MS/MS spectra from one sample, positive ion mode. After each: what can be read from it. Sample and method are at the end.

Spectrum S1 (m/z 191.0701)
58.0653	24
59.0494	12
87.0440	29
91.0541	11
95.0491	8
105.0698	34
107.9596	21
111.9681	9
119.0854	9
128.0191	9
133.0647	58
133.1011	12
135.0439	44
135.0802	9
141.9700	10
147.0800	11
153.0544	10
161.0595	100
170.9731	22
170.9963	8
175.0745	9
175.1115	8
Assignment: The ion is C11H11O3+. tR 0.6 min.
Peaks: 59.0494 C3H7O+ loss of C8H4O2 | 87.0440 C4H7O2+ loss of C7H4O | 91.0541 C7H7+ loss of C4H4O3 | 95.0491 C6H7O+ loss of C5H4O2 | 105.0698 C8H9+ loss of C3H2O3 | 119.0854 C9H11+ loss of C2O3 | 133.0647 C9H9O+ loss of C2H2O2 | 135.0439 C8H7O2+ loss of C3H4O | 135.0802 C9H11O+ loss of C2O2 | 147.0800 C10H11O+ loss of CO2 | 153.0544 C8H9O3+ loss of C3H2 | 161.0595 C10H9O2+ loss of CH2O

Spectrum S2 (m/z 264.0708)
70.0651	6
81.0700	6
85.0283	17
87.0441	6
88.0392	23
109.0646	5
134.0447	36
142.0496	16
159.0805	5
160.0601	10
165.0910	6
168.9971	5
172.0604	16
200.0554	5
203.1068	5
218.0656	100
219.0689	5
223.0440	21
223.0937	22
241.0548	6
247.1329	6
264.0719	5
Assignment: C9H14NO8+; most likely C9H13NO8 as [M+H]+. No structure assigned. tR 1.0 min.
Candidates for C9H13NO8 [M+H]+, with the chance of each: 2-[bis(carboxymethyl)amino]pentanedioic acid, O=C(O)CCC(C(=O)O)N(CC(=O)O)CC(=O)O 38% | 2-[bis(formyloxymethyl)amino]pentanedioic acid, O=COCN(COC=O)C(CCC(=O)O)C(=O)O 9% | something else 53%
Peaks: 70.0651 C4H8N+ loss of C5H6O8 | 81.0700 C6H9+ loss of C3H5NO8 | 85.0283 C4H5O2+ loss of C5H9NO6 | 87.0441 C4H7O2+ loss of C5H7NO6 | 88.0392 C3H6NO2+ loss of C6H8O6 | 109.0646 C7H9O+ loss of C2H5NO7 | 134.0447 C4H8NO4+ loss of C5H6O4 | 142.0496 C6H8NO3+ loss of C3H6O5 | 160.0601 C6H10NO4+ loss of C3H4O4 | 168.9971 C3H5O8+ loss of C6H9N | 172.0604 C7H10NO4+ loss of C2H4O4 | 200.0554 C8H10NO5+ loss of CH2O2 + H2O | 218.0656 C8H12NO6+ loss of CH2O2 | 223.0440 C7H11O8+ loss of C2H3N | 264.0719 C9H14NO8+ (precursor)

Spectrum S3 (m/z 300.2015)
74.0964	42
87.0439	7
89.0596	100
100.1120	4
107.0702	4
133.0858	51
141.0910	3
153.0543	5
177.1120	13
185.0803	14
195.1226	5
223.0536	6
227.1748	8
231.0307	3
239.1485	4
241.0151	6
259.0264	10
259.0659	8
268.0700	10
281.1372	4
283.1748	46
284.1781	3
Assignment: The ion is C12H30NO7+. tR 1.1 min.
Peaks: 87.0439 C4H7O2+ | 89.0596 C4H9O2+ | 133.0858 C6H13O3+ loss of C6H17NO4 | 153.0543 C8H9O3+ loss of C4H21NO4 | 195.1226 C8H19O5+ loss of C4H11NO2 | 239.1485 C10H23O6+ loss of C2H7NO | 283.1748 C12H27O7+ loss of NH3

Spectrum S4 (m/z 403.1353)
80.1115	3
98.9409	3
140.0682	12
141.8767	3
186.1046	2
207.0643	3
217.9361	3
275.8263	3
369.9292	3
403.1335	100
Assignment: Not annotated. tR 1.6 min.

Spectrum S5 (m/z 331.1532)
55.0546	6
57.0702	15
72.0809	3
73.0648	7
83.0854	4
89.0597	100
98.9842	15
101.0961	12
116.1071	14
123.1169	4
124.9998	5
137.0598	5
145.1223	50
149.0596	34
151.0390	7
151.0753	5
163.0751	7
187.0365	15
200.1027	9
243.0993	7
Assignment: C12H28O8P+; most likely C12H27O8P as [M+H]+. No structure assigned. tR 2.8 min.
Candidates for C12H27O8P [M+H]+, with the chance of each: CCCCOCCOCCOP(=O)(O)OCCOCCO (in silico) 21% | something else 79%
Peaks: 55.0546 C4H7+ | 57.0702 C4H9+ | 73.0648 C4H9O+ | 89.0597 C4H9O2+ | 98.9842 H4O4P+ | 101.0961 C6H13O+ | 124.9998 C2H6O4P+ | 137.0598 C8H9O2+ loss of C4H19O6P | 145.1223 C8H17O2+ loss of C4H11O6P | 149.0596 C9H9O2+ loss of C3H19O6P | 151.0390 C8H7O3+ loss of C4H21O5P | 151.0753 C9H11O2+ loss of C3H17O6P | 163.0751 C10H11O2+ loss of C2H17O6P | 187.0365 C4H12O6P+ loss of C8H16O2 | 243.0993 C8H20O6P+ loss of C4H8O2

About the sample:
Source given for the study: built environment
Instrument: Q Exactive
This injection: surface location: floor_by_exit; extract: 50% ethanol; setting: office building; material: vinyl surface swab; method: C18 positive ESI Q Exactive Plus
Project: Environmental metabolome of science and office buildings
